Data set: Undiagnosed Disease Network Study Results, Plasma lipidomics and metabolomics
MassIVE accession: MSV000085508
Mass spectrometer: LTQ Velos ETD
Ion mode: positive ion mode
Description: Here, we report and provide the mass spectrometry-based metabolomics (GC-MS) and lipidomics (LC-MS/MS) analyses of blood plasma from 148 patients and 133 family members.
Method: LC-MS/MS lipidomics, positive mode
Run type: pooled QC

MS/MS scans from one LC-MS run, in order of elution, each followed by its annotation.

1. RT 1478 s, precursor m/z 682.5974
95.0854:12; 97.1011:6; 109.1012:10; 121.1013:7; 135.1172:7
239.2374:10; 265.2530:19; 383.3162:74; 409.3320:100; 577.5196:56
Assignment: triacylglycerol; TG 38:1; C41H76O6; [M+NH4]+.
Annotated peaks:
- 577.5196 = C37H69O4+
- 409.3320 = C25H45O4+
- 383.3162 = C23H43O4+
- 265.2530 = C18H33O+
- 239.2374 = C16H31O+
- 135.1172 = C10H15+
- 121.1013 = C9H13+
- 109.1012 = C8H13+
- 97.1011 = C7H13+
- 95.0854 = C7H11+

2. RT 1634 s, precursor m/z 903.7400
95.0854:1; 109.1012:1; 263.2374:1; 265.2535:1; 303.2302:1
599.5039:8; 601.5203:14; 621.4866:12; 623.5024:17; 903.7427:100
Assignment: Ion C57H100NaO6+, likely [M+Na]+ of C57H100O6; structure open. Likely class: Glycerolipids.
Annotated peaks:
- 903.7427 = precursor
- 601.5203 = C39H69O4+
- 303.2302 = C18H32NaO2+
- 265.2535 = C18H33O+
- 263.2374 = C18H31O+
- 109.1012 = C8H13+
- 95.0854 = C7H11+

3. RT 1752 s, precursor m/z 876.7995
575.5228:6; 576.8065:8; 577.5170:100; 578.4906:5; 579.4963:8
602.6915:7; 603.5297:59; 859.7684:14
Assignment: Ion C55H106NO6+, likely [M+NH4]+ of C55H102O6; structure open. Likely class: Glycerolipids.
Annotated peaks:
- 579.4963 = C36H67O5+
- 577.5170 = C37H69O4+
- 575.5228 = C34H71O6+

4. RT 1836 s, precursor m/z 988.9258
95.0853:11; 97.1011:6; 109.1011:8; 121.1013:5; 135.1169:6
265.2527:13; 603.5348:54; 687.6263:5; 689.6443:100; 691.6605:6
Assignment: Level 3: TG 60:2 | C63H118O6 | [M+NH4]+.
Annotated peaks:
- 691.6605 = C45H87O4+
- 689.6443 = C45H85O4+
- 687.6263 = C45H83O4+
- 603.5348 = C39H71O4+
- 265.2527 = C18H33O+
- 135.1169 = C10H15+
- 121.1013 = C9H13+
- 109.1011 = C8H13+
- 97.1011 = C7H13+
- 95.0853 = C7H11+
